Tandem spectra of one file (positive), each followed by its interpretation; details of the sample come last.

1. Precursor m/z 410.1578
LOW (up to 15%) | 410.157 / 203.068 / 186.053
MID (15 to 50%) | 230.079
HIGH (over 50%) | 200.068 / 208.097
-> Likely formula C21H25NO6 ([M+Na]+, ion C21H25NNaO6+). (p = 0.95). Retention time: 395 s.
Annotated peaks: 186.053: C9H9NNaO2+; 200.068: C10H11NNaO2+; 203.068: C10H12NaO3+; 208.097: C11H14NO3+; 230.079: C11H13NNaO3+; 410.157: precursor

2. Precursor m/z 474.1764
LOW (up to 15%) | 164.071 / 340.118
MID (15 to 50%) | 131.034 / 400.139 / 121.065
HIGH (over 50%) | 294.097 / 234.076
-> Level 4: C24H28NO9+. Retention time: 402 s.
Annotated peaks: 121.065: C8H9O+; 131.034: C5H7O4+; 164.071: C9H10NO2+; 234.076: C12H12NO4+; 294.097: C14H16NO6+; 340.118: C19H18NO5+; 400.139: C21H22NO7+ loss of C3H6O2

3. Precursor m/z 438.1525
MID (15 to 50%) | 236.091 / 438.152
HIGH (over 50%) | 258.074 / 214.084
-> Composition C22H25NNaO7+; not identified further. This ion alone may not settle the call. (p = 0.97). Retention time: 407 s.
Annotated peaks: 214.084: C11H13NNaO2+; 236.091: C12H14NO4+; 258.074: C12H13NNaO4+; 438.152: precursor

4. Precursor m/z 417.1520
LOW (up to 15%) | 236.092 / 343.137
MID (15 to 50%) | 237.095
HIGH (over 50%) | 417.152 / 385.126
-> Likely formula C20H26O8 ([M+Na]+, ion C20H26NaO8+). (p = 0.98). Retention time: 407 s.
Annotated peaks: 385.126: C19H22NaO7+ loss of CH4O; 417.152: precursor

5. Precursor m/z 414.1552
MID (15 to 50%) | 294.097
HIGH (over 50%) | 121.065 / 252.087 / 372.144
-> Ion formula probably C22H24NO7+. (p = 0.78). Retention time: 414 s.
Annotated peaks: 121.065: C8H9O+; 252.087: C12H14NO5+; 294.097: C14H16NO6+; 372.144: C20H22NO6+ loss of C2H2O

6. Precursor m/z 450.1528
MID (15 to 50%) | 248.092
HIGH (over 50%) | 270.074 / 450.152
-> Composition C23H25NNaO7+; not identified further. This ion alone may not settle the call. (p = 0.96). Retention time: 420 s.
Annotated peaks: 248.092: C13H14NO4+; 270.074: C13H13NNaO4+; 450.152: precursor

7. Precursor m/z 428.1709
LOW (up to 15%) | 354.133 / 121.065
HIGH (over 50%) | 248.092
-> Composition C23H26NO7+; not identified further. (p = 0.98). Retention time: 420 s.
Annotated peaks: 121.065: C8H9O+; 248.092: C13H14NO4+; 354.133: C20H20NO5+ loss of C3H6O2

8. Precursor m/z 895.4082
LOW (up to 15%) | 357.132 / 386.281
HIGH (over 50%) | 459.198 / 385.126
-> Not annotated. Retention time: 441 s.

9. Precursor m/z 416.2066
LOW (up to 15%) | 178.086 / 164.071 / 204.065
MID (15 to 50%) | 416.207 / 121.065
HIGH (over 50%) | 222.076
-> Ion formula probably C23H30NO6+. (p = 0.84). Retention time: 451 s.
Annotated peaks: 121.065: C8H9O+; 164.071: C9H10NO2+; 178.086: C10H12NO2+; 204.065: C11H10NO3+; 222.076: C11H12NO4+; 416.207: precursor

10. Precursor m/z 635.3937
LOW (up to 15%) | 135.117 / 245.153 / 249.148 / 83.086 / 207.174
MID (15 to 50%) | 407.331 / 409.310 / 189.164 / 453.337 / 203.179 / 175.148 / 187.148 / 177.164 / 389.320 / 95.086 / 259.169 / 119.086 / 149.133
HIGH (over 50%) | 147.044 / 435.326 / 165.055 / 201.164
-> Likely formula C39H54O7 ([M+H]+, ion C39H55O7+). (p = 0.98). Retention time: 476 s.
Annotated peaks: 83.086: C6H11+; 95.086: C7H11+; 119.086: C9H11+; 135.117: C10H15+; 147.044: C9H7O2+; 149.133: C11H17+; 165.055: C9H9O3+; 175.148: C13H19+; 177.164: C13H21+; 187.148: C14H19+; 189.164: C14H21+; 201.164: C15H21+; 203.179: C15H23+; 207.174: C14H23O+; 245.153: C16H21O2+; 249.148: C15H21O3+; 259.169: C17H23O2+; 389.320: C29H41+; 407.331: C29H43O+; 409.310: C28H41O2+; 435.326: C30H43O2+; 453.337: C30H45O3+

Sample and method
Species: Osmanthus fragrans
MS platform: Orbitrap Fusion
Study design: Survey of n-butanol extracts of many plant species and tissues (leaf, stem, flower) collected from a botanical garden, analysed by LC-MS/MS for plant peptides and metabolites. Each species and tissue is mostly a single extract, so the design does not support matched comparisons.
Material: leaf
Setting: botanical garden, adult live plants
Title: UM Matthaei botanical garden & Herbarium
Keywords: Plant peptides
